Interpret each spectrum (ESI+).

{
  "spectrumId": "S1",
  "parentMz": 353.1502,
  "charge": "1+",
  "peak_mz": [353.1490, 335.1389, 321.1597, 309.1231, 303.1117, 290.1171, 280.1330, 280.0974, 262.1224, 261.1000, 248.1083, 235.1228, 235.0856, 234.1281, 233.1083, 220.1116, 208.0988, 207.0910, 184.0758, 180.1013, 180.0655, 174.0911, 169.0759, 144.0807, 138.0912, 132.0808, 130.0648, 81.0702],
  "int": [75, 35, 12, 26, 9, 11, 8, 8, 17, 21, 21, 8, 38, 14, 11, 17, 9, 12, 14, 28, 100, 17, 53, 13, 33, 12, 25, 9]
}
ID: Ion formula probably C20H21N2O4+. It comes off at 1.7 min.
Peak assignments: 81.0702 C6H9+; 130.0648 C9H8N+; 132.0808 C9H10N+; 138.0912 C8H12NO+; 144.0807 C10H10N+; 169.0759 C11H9N2+; 174.0911 C11H12NO+; 180.0655 C9H10NO3+; 180.1013 C10H14NO2+; 184.0758 C12H10NO+; 207.0910 C14H11N2+; 220.1116 C16H14N+; 233.1083 C16H13N2+; 234.1281 C17H16N+; 235.0856 C15H11N2O+; 235.1228 C16H15N2+; 261.1000 C14H15NO4+•; 262.1224 C18H16NO+; 280.0974 C17H14NO3+; 280.1330 C18H18NO2+; 290.1171 C19H16NO2+; 303.1117 C19H15N2O2+; 309.1231 C18H17N2O3+; 335.1389 C20H19N2O3+; 353.1490 precursor

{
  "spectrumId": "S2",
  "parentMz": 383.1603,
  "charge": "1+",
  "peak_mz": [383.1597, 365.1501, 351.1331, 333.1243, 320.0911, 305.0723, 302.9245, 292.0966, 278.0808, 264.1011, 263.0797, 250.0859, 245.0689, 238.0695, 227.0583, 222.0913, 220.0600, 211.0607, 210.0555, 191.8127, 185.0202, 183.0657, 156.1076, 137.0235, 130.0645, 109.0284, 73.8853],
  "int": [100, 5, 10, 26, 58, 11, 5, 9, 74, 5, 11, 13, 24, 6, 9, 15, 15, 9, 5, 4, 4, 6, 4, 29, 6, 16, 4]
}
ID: Likely formula C21H22N2O5 ([M+H]+, ion C21H23N2O5+). It comes off at 1.8 min.
Peak assignments: 109.0284 C6H5O2+; 130.0645 C9H8N+; 137.0235 C7H5O3+; 183.0657 C9H11O4+; 185.0202 C6H5N2O5+; 210.0555 C13H8NO2+; 211.0607 C10H11O5+; 220.0600 C11H10NO4+; 222.0913 C15H12NO+; 227.0583 C13H9NO3+•; 245.0689 C13H11NO4+•; 250.0859 C16H12NO2+; 263.0797 C13H13NO5+•; 264.1011 C17H14NO2+; 278.0808 C17H12NO3+; 292.0966 C18H14NO3+; 320.0911 C19H14NO4+; 333.1243 C20H17N2O3+; 351.1331 C20H19N2O4+; 365.1501 C21H21N2O4+; 383.1597 precursor

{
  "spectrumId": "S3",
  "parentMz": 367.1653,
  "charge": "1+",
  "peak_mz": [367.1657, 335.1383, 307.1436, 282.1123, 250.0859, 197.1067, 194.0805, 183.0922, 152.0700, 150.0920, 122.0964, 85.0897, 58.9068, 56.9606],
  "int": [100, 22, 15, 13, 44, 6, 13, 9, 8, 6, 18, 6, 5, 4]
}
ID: Composition C21H23N2O4+; not identified further. It comes off at 1.9 min.
Peak assignments: 122.0964 C8H12N+; 150.0920 C9H12NO+; 152.0700 C8H10NO2+; 183.0922 C12H11N2+; 194.0805 C10H12NO3+; 197.1067 C13H13N2+; 250.0859 C16H12NO2+; 282.1123 C17H16NO3+; 307.1436 C19H19N2O2+; 335.1383 C20H19N2O3+; 367.1657 precursor
Ranked candidates for C21H22N2O4 [M+H]+: COC(=O)C1C2CC(=O)c3[nH]c4ccccc4c3CC1N(C)C=C2C(C)=O (0.15); CC=C1CN(C=O)C2Cc3c([nH]c4ccccc34)C(=O)CC1C2C(=O)OC (0.06); none of these (0.79)

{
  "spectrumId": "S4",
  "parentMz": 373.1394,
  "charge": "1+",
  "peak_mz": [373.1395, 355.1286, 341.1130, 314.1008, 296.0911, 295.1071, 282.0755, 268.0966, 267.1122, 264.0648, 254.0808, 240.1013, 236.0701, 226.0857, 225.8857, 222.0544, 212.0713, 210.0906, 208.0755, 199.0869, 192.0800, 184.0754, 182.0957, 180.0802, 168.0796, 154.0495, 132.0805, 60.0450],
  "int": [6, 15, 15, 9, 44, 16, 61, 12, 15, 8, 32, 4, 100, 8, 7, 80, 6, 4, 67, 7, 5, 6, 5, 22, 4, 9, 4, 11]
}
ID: Composition C19H21N2O6+; not identified further. It comes off at 1.9 min.
Peak assignments: 60.0450 C2H6NO+; 132.0805 C9H10N+; 154.0495 C7H8NO3+; 180.0802 C13H10N+; 182.0957 C13H12N+; 184.0754 C12H10NO+; 192.0800 C14H10N+; 199.0869 C12H11N2O+; 208.0755 C14H10NO+; 210.0906 C14H12NO+; 212.0713 C13H10NO2+; 222.0544 C14H8NO2+; 226.0857 C14H12NO2+; 236.0701 C15H10NO2+; 240.1013 C15H14NO2+; 254.0808 C15H12NO3+; 264.0648 C16H10NO3+; 267.1122 C16H15N2O2+; 268.0966 C16H14NO3+; 282.0755 C16H12NO4+; 295.1071 C17H15N2O3+; 296.0911 C17H14NO4+; 314.1008 C17H16NO5+; 341.1130 C18H17N2O5+; 355.1286 C19H19N2O5+; 373.1395 precursor

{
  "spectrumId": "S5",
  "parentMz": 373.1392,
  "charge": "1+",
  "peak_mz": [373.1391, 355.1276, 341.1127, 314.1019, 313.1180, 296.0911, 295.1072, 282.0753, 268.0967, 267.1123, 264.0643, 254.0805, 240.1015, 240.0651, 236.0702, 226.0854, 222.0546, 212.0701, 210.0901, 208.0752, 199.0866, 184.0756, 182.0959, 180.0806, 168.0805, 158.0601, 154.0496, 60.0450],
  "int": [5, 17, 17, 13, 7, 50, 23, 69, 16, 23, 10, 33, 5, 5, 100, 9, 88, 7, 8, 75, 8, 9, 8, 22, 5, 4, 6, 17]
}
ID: Composition C19H21N2O6+; not identified further. It comes off at 1.9 min.
Peak assignments: 60.0450 C2H6NO+; 154.0496 C7H8NO3+; 158.0601 C10H8NO+; 168.0805 C12H10N+; 180.0806 C13H10N+; 182.0959 C13H12N+; 184.0756 C12H10NO+; 199.0866 C12H11N2O+; 208.0752 C14H10NO+; 212.0701 C13H10NO2+; 222.0546 C14H8NO2+; 226.0854 C14H12NO2+; 236.0702 C15H10NO2+; 240.0651 C14H10NO3+; 240.1015 C15H14NO2+; 254.0805 C15H12NO3+; 264.0643 C16H10NO3+; 267.1123 C16H15N2O2+; 268.0967 C16H14NO3+; 282.0753 C16H12NO4+; 295.1072 C17H15N2O3+; 296.0911 C17H14NO4+; 313.1180 C17H17N2O4+; 314.1019 C17H16NO5+; 341.1127 C18H17N2O5+; 355.1276 C19H19N2O5+; 373.1391 precursor

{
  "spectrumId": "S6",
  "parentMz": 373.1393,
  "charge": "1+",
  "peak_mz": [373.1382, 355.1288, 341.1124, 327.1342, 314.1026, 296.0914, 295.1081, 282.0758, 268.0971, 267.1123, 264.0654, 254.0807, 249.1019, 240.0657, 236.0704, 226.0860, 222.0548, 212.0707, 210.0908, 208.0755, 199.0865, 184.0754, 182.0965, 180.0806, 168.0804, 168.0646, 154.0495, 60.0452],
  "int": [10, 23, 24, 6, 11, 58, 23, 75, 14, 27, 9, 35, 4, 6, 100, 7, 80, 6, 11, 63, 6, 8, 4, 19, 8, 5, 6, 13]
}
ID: Composition C19H21N2O6+; not identified further. It comes off at 2.0 min.
Peak assignments: 60.0452 C2H6NO+; 154.0495 C7H8NO3+; 168.0646 C8H10NO3+; 168.0804 C12H10N+; 180.0806 C13H10N+; 184.0754 C12H10NO+; 199.0865 C12H11N2O+; 208.0755 C14H10NO+; 210.0908 C14H12NO+; 212.0707 C13H10NO2+; 222.0548 C14H8NO2+; 226.0860 C14H12NO2+; 236.0704 C15H10NO2+; 240.0657 C14H10NO3+; 249.1019 C16H13N2O+; 254.0807 C15H12NO3+; 264.0654 C16H10NO3+; 267.1123 C16H15N2O2+; 268.0971 C16H14NO3+; 282.0758 C16H12NO4+; 295.1081 C17H15N2O3+; 296.0914 C17H14NO4+; 314.1026 C17H16NO5+; 327.1342 C18H19N2O4+; 341.1124 C18H17N2O5+; 355.1288 C19H19N2O5+; 373.1382 precursor

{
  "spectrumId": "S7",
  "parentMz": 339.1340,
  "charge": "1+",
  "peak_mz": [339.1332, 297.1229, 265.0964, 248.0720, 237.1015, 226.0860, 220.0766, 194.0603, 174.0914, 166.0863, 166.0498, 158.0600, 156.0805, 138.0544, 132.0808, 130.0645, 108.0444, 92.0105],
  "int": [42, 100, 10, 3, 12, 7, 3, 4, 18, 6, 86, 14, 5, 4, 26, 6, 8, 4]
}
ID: Likely formula C19H18N2O4 ([M+H]+, ion C19H19N2O4+). It comes off at 2.0 min.
Peak assignments: 108.0444 C6H6NO+; 130.0645 C9H8N+; 132.0808 C9H10N+; 156.0805 C11H10N+; 158.0600 C10H8NO+; 166.0498 C8H8NO3+; 166.0863 C9H12NO2+; 174.0914 C11H12NO+; 226.0860 C14H12NO2+; 237.1015 C15H13N2O+; 265.0964 C16H13N2O2+; 297.1229 C17H17N2O3+; 339.1332 precursor

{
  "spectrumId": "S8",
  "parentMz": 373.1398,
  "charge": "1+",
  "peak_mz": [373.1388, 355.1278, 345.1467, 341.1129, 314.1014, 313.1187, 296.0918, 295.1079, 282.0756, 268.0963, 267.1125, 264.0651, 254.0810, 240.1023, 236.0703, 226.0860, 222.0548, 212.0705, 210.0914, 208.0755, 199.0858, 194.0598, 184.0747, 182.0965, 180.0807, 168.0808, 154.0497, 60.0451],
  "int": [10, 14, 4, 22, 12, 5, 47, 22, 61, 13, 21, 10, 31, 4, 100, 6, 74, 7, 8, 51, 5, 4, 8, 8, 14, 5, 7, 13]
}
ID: Likely formula C19H20N2O6 ([M+H]+, ion C19H21N2O6+). It comes off at 2.0 min.
Peak assignments: 60.0451 C2H6NO+; 154.0497 C7H8NO3+; 168.0808 C12H10N+; 180.0807 C13H10N+; 182.0965 C13H12N+; 184.0747 C12H10NO+; 194.0598 C13H8NO+; 199.0858 C12H11N2O+; 208.0755 C14H10NO+; 210.0914 C14H12NO+; 212.0705 C13H10NO2+; 222.0548 C14H8NO2+; 226.0860 C14H12NO2+; 236.0703 C15H10NO2+; 254.0810 C15H12NO3+; 264.0651 C16H10NO3+; 267.1125 C16H15N2O2+; 268.0963 C16H14NO3+; 282.0756 C16H12NO4+; 295.1079 C17H15N2O3+; 296.0918 C17H14NO4+; 313.1187 C17H17N2O4+; 314.1014 C17H16NO5+; 341.1129 C18H17N2O5+; 355.1278 C19H19N2O5+; 373.1388 precursor

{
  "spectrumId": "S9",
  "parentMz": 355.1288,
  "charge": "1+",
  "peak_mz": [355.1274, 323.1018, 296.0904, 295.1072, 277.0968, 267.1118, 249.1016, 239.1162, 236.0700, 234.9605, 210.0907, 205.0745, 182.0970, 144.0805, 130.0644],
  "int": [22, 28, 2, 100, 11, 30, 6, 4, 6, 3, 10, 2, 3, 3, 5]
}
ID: Composition C19H19N2O5+; not identified further. It comes off at 2.0 min.
Peak assignments: 130.0644 C9H8N+; 210.0907 C14H12NO+; 236.0700 C15H10NO2+; 249.1016 C16H13N2O+; 267.1118 C16H15N2O2+; 277.0968 C17H13N2O2+; 295.1072 C17H15N2O3+; 323.1018 C18H15N2O4+; 355.1274 precursor

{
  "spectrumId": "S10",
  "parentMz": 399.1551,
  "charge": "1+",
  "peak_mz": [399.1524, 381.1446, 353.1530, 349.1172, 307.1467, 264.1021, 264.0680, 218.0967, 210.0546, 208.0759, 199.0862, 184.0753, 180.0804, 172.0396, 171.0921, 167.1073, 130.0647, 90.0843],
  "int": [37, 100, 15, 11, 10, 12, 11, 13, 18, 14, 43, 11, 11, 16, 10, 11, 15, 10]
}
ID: Ion formula probably C21H23N2O6+. It comes off at 2.0 min.
Peak assignments: 130.0647 C9H8N+; 167.1073 C10H15O2+; 171.0921 C11H11N2+; 172.0396 C10H6NO2+; 180.0804 C13H10N+; 184.0753 C12H10NO+; 199.0862 C12H11N2O+; 208.0759 C14H10NO+; 210.0546 C13H8NO2+; 218.0967 C16H12N+; 264.1021 C17H14NO2+; 349.1172 C20H17N2O4+; 381.1446 C21H21N2O5+; 399.1524 precursor

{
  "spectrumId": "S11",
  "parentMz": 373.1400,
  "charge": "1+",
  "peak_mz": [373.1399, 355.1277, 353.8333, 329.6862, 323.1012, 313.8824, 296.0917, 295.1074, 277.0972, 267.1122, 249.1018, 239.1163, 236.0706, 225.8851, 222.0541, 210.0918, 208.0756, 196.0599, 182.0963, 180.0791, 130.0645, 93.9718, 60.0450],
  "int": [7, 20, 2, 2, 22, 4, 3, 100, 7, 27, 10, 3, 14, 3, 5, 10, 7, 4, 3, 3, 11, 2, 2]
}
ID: Likely formula C19H20N2O6 ([M+H]+, ion C19H21N2O6+). It comes off at 2.1 min.
Peak assignments: 130.0645 C9H8N+; 196.0599 C9H10NO4+; 208.0756 C14H10NO+; 210.0918 C14H12NO+; 222.0541 C14H8NO2+; 236.0706 C15H10NO2+; 249.1018 C16H13N2O+; 267.1122 C16H15N2O2+; 277.0972 C17H13N2O2+; 295.1074 C17H15N2O3+; 323.1012 C18H15N2O4+; 355.1277 C19H19N2O5+; 373.1399 precursor

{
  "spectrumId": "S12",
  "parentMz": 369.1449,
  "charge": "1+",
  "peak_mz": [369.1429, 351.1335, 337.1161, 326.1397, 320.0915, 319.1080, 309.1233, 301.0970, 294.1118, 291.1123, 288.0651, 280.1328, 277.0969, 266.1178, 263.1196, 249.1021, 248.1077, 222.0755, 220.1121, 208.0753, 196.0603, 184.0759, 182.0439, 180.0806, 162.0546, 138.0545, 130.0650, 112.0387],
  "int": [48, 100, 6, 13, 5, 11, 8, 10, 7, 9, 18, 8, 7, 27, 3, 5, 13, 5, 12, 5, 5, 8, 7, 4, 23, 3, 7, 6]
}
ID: Likely formula C20H20N2O5 ([M+H]+, ion C20H21N2O5+). It comes off at 2.1 min.
Peak assignments: 112.0387 C5H6NO2+; 130.0650 C9H8N+; 162.0546 C9H8NO2+; 182.0439 C8H8NO4+; 184.0759 C12H10NO+; 196.0603 C9H10NO4+; 208.0753 C14H10NO+; 220.1121 C16H14N+; 222.0755 C11H12NO4+; 248.1077 C17H14NO+; 249.1021 C16H13N2O+; 266.1178 C17H16NO2+; 277.0969 C17H13N2O2+; 280.1328 C18H18NO2+; 288.0651 C18H10NO3+; 291.1123 C18H15N2O2+; 294.1118 C18H16NO3+; 301.0970 C19H13N2O2+; 309.1233 C18H17N2O3+; 319.1080 C19H15N2O3+; 320.0915 C19H14NO4+; 326.1397 C19H20NO4+; 351.1335 C20H19N2O4+; 369.1429 precursor
Ranked candidates for C20H20N2O5 [M+H]+: COC(=O)C1C2CC(=O)c3[nH]c4ccccc4c3CC1N(C)C=C2C(=O)O (in silico) (0.19); none of these (0.81)

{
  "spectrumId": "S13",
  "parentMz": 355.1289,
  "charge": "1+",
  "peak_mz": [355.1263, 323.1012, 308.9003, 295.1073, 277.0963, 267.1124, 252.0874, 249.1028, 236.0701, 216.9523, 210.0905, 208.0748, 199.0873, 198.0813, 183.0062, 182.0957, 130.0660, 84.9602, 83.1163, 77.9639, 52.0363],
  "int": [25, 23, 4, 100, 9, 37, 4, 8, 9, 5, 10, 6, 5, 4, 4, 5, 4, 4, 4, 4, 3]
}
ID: Likely formula C19H18N2O5 ([M+H]+, ion C19H19N2O5+). It comes off at 2.1 min.
Peak assignments: 130.0660 C9H8N+; 182.0957 C13H12N+; 199.0873 C12H11N2O+; 208.0748 C14H10NO+; 210.0905 C14H12NO+; 236.0701 C15H10NO2+; 249.1028 C16H13N2O+; 252.0874 C12H14NO5+; 267.1124 C16H15N2O2+; 277.0963 C17H13N2O2+; 295.1073 C17H15N2O3+; 323.1012 C18H15N2O4+; 355.1263 precursor

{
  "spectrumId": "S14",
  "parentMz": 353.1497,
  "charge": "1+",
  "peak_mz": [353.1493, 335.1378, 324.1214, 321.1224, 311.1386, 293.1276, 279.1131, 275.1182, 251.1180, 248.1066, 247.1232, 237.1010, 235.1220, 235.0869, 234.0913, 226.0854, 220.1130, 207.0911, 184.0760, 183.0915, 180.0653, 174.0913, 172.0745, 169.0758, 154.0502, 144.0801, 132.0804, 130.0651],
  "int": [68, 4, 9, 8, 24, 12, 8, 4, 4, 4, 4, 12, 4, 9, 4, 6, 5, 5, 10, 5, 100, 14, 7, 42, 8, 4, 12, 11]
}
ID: Likely formula C20H20N2O4 ([M+H]+, ion C20H21N2O4+). It comes off at 2.1 min.
Peak assignments: 130.0651 C9H8N+; 132.0804 C9H10N+; 144.0801 C10H10N+; 154.0502 C7H8NO3+; 169.0758 C11H9N2+; 174.0913 C11H12NO+; 180.0653 C9H10NO3+; 183.0915 C12H11N2+; 184.0760 C12H10NO+; 207.0911 C14H11N2+; 220.1130 C16H14N+; 226.0854 C14H12NO2+; 234.0913 C16H12NO+; 235.0869 C15H11N2O+; 237.1010 C15H13N2O+; 275.1182 C18H15N2O+; 279.1131 C17H15N2O2+; 293.1276 C18H17N2O2+; 311.1386 C18H19N2O3+; 321.1224 C19H17N2O3+; 324.1214 C19H18NO4+; 335.1378 C20H19N2O3+; 353.1493 precursor

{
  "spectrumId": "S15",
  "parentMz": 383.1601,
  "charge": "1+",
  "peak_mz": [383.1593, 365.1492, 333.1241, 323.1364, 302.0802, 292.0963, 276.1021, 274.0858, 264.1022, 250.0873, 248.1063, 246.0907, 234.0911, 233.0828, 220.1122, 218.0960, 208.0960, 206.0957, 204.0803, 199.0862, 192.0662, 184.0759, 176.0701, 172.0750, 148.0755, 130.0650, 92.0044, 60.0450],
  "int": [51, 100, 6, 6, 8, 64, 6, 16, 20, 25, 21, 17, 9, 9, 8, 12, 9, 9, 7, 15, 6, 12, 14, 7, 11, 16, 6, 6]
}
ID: Likely formula C21H22N2O5 ([M+H]+, ion C21H23N2O5+). It comes off at 2.2 min.
Peak assignments: 60.0450 C2H6NO+; 130.0650 C9H8N+; 148.0755 C9H10NO+; 172.0750 C11H10NO+; 176.0701 C10H10NO2+; 184.0759 C12H10NO+; 192.0662 C10H10NO3+; 199.0862 C12H11N2O+; 204.0803 C15H10N+; 206.0957 C15H12N+; 208.0960 C11H14NO3+; 218.0960 C16H12N+; 220.1122 C16H14N+; 234.0911 C16H12NO+; 246.0907 C17H12NO+; 248.1063 C17H14NO+; 250.0873 C16H12NO2+; 264.1022 C17H14NO2+; 274.0858 C18H12NO2+; 276.1021 C18H14NO2+; 292.0963 C18H14NO3+; 302.0802 C19H12NO3+; 333.1241 C20H17N2O3+; 365.1492 C21H21N2O4+; 383.1593 precursor

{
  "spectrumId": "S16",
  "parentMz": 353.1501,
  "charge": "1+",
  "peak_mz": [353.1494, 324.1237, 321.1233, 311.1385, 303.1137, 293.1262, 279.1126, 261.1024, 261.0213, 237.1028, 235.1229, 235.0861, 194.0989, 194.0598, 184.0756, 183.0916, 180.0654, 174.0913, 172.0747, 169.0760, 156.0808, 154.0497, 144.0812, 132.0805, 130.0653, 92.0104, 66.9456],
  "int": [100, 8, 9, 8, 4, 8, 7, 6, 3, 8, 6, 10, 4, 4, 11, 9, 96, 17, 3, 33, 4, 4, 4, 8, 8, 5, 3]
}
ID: Likely formula C20H20N2O4 ([M+H]+, ion C20H21N2O4+). It comes off at 2.2 min.
Peak assignments: 130.0653 C9H8N+; 132.0805 C9H10N+; 144.0812 C10H10N+; 154.0497 C7H8NO3+; 156.0808 C11H10N+; 169.0760 C11H9N2+; 174.0913 C11H12NO+; 180.0654 C9H10NO3+; 183.0916 C12H11N2+; 184.0756 C12H10NO+; 194.0598 C13H8NO+; 235.0861 C15H11N2O+; 235.1229 C16H15N2+; 237.1028 C15H13N2O+; 261.1024 C17H13N2O+; 279.1126 C17H15N2O2+; 303.1137 C19H15N2O2+; 311.1385 C18H19N2O3+; 321.1233 C19H17N2O3+; 324.1237 C19H18NO4+; 353.1494 precursor

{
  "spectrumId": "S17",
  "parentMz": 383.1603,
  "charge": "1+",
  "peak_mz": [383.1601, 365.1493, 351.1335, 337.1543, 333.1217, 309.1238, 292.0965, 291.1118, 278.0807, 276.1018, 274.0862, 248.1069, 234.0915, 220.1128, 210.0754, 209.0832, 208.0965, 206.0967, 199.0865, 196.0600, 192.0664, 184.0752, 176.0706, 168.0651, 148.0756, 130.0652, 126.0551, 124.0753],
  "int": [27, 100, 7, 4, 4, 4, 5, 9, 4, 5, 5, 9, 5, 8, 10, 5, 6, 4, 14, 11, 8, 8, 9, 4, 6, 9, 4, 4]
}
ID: Likely formula C21H22N2O5 ([M+H]+, ion C21H23N2O5+). Class: Vobasan alkaloids. It comes off at 2.3 min.
Peak assignments: 126.0551 C6H8NO2+; 130.0652 C9H8N+; 148.0756 C9H10NO+; 176.0706 C10H10NO2+; 184.0752 C12H10NO+; 192.0664 C10H10NO3+; 196.0600 C9H10NO4+; 199.0865 C12H11N2O+; 206.0967 C15H12N+; 208.0965 C11H14NO3+; 210.0754 C10H12NO4+; 220.1128 C16H14N+; 234.0915 C16H12NO+; 248.1069 C17H14NO+; 274.0862 C18H12NO2+; 276.1018 C18H14NO2+; 291.1118 C18H15N2O2+; 292.0965 C18H14NO3+; 333.1217 C20H17N2O3+; 351.1335 C20H19N2O4+; 365.1493 C21H21N2O4+; 383.1601 precursor

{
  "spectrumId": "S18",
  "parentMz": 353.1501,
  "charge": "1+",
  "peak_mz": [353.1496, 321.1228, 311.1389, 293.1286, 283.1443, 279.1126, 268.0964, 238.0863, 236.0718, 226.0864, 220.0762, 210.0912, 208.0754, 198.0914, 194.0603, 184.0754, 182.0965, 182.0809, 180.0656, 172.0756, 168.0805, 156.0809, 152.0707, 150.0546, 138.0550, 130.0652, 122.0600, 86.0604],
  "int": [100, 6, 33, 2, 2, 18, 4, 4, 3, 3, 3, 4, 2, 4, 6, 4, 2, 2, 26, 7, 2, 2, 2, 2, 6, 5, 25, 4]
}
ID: Likely formula C20H20N2O4 ([M+H]+, ion C20H21N2O4+). It comes off at 2.3 min.
Peak assignments: 86.0604 C4H8NO+; 122.0600 C7H8NO+; 130.0652 C9H8N+; 138.0550 C7H8NO2+; 150.0546 C8H8NO2+; 152.0707 C8H10NO2+; 156.0809 C11H10N+; 168.0805 C12H10N+; 172.0756 C11H10NO+; 180.0656 C9H10NO3+; 182.0809 C9H12NO3+; 182.0965 C13H12N+; 184.0754 C12H10NO+; 194.0603 C13H8NO+; 198.0914 C13H12NO+; 208.0754 C14H10NO+; 210.0912 C14H12NO+; 220.0762 C15H10NO+; 226.0864 C14H12NO2+; 238.0863 C15H12NO2+; 268.0964 C16H14NO3+; 279.1126 C17H15N2O2+; 283.1443 C17H19N2O2+; 293.1286 C18H17N2O2+; 311.1389 C18H19N2O3+; 321.1228 C19H17N2O3+; 353.1496 precursor

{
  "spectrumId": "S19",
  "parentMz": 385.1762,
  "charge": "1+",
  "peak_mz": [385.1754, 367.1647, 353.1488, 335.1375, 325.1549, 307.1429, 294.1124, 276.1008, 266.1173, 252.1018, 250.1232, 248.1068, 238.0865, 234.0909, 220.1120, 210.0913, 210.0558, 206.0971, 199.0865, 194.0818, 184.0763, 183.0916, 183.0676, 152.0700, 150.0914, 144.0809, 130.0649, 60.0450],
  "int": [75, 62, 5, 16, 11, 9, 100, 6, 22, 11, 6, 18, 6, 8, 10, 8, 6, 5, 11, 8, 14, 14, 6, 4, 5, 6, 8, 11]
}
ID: Likely formula C21H24N2O5 ([M+H]+, ion C21H25N2O5+). It comes off at 2.3 min.
Peak assignments: 60.0450 C2H6NO+; 130.0649 C9H8N+; 144.0809 C10H10N+; 150.0914 C9H12NO+; 152.0700 C8H10NO2+; 183.0916 C12H11N2+; 184.0763 C12H10NO+; 194.0818 C10H12NO3+; 199.0865 C12H11N2O+; 206.0971 C15H12N+; 210.0558 C13H8NO2+; 210.0913 C14H12NO+; 220.1120 C16H14N+; 234.0909 C16H12NO+; 238.0865 C15H12NO2+; 248.1068 C17H14NO+; 250.1232 C17H16NO+; 252.1018 C16H14NO2+; 266.1173 C17H16NO2+; 276.1008 C18H14NO2+; 294.1124 C18H16NO3+; 307.1429 C19H19N2O2+; 325.1549 C19H21N2O3+; 335.1375 C20H19N2O3+; 353.1488 C20H21N2O4+; 367.1647 C21H23N2O4+; 385.1754 precursor

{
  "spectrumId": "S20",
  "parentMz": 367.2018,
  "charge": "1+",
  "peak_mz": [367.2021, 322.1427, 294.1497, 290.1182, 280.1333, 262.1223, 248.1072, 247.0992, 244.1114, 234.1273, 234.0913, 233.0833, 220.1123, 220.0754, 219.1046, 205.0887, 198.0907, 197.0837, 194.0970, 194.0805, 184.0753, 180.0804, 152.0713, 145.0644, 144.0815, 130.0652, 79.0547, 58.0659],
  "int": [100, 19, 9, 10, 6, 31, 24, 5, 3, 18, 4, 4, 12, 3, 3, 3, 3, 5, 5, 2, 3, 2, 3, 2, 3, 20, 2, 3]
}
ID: Level 3: related to the [M+H]+ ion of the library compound, CC=C1C[N+](C)([O-])C2Cc3c([nH]c4ccccc34)C(=O)CC1C2C(=O)OC, with +CH2 -O (-1.9793 Da). Formula C22H26N2O3, [M+H]+. The link is tentative. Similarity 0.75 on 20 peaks. It comes off at 2.3 min.
Peak assignments: 130.0652 C9H8N+; 144.0815 C10H10N+; 145.0644 C10H9O+; 180.0804 C13H10N+; 220.1123 C16H14N+; 234.0913 C16H12NO+; 234.1273 C17H16N+; 247.0992 C17H13NO+•; 248.1072 C17H14NO+; 262.1223 C18H16NO+; 280.1333 C18H18NO2+; 290.1182 C19H16NO2+; 294.1497 C19H20NO2+; 322.1427 C20H20NO3+; 367.2021 precursor

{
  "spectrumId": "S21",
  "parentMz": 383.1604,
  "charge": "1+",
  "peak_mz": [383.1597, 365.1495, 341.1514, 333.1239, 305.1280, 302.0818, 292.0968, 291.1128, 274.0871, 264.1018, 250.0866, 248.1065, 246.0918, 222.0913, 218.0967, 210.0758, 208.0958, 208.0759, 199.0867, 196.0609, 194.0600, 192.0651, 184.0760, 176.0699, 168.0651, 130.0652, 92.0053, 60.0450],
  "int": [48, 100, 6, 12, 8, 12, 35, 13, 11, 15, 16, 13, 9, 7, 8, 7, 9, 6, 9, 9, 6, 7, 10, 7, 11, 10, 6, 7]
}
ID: Likely formula C21H22N2O5 ([M+H]+, ion C21H23N2O5+). It comes off at 2.3 min.
Peak assignments: 60.0450 C2H6NO+; 130.0652 C9H8N+; 168.0651 C8H10NO3+; 176.0699 C10H10NO2+; 184.0760 C12H10NO+; 192.0651 C10H10NO3+; 194.0600 C13H8NO+; 196.0609 C9H10NO4+; 199.0867 C12H11N2O+; 208.0759 C14H10NO+; 208.0958 C11H14NO3+; 210.0758 C10H12NO4+; 218.0967 C16H12N+; 222.0913 C15H12NO+; 246.0918 C17H12NO+; 248.1065 C17H14NO+; 250.0866 C16H12NO2+; 264.1018 C17H14NO2+; 274.0871 C18H12NO2+; 291.1128 C18H15N2O2+; 292.0968 C18H14NO3+; 302.0818 C19H12NO3+; 305.1280 C19H17N2O2+; 333.1239 C20H17N2O3+; 365.1495 C21H21N2O4+; 383.1597 precursor

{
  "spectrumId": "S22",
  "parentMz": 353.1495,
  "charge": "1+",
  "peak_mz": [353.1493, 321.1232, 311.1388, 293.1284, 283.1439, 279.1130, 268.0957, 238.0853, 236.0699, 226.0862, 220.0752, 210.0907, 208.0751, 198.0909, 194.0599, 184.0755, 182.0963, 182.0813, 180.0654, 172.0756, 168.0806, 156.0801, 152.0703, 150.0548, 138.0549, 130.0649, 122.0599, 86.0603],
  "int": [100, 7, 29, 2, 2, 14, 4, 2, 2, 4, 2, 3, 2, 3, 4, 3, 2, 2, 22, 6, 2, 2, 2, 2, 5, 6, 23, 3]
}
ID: Likely formula C20H20N2O4 ([M+H]+, ion C20H21N2O4+). It comes off at 2.4 min.
Peak assignments: 86.0603 C4H8NO+; 122.0599 C7H8NO+; 130.0649 C9H8N+; 138.0549 C7H8NO2+; 150.0548 C8H8NO2+; 152.0703 C8H10NO2+; 156.0801 C11H10N+; 168.0806 C12H10N+; 172.0756 C11H10NO+; 180.0654 C9H10NO3+; 182.0813 C9H12NO3+; 182.0963 C13H12N+; 184.0755 C12H10NO+; 194.0599 C13H8NO+; 198.0909 C13H12NO+; 208.0751 C14H10NO+; 210.0907 C14H12NO+; 220.0752 C15H10NO+; 226.0862 C14H12NO2+; 236.0699 C15H10NO2+; 238.0853 C15H12NO2+; 268.0957 C16H14NO3+; 279.1130 C17H15N2O2+; 283.1439 C17H19N2O2+; 293.1284 C18H17N2O2+; 311.1388 C18H19N2O3+; 321.1232 C19H17N2O3+; 353.1493 precursor

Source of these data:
MS platform: LTQ Orbitrap
Run type: standard
Material: pure plant-isolated natural compound
Method: positive mode, LTQ Orbitrap
Dataset: MSMS-Chooser-[PF017811-01]
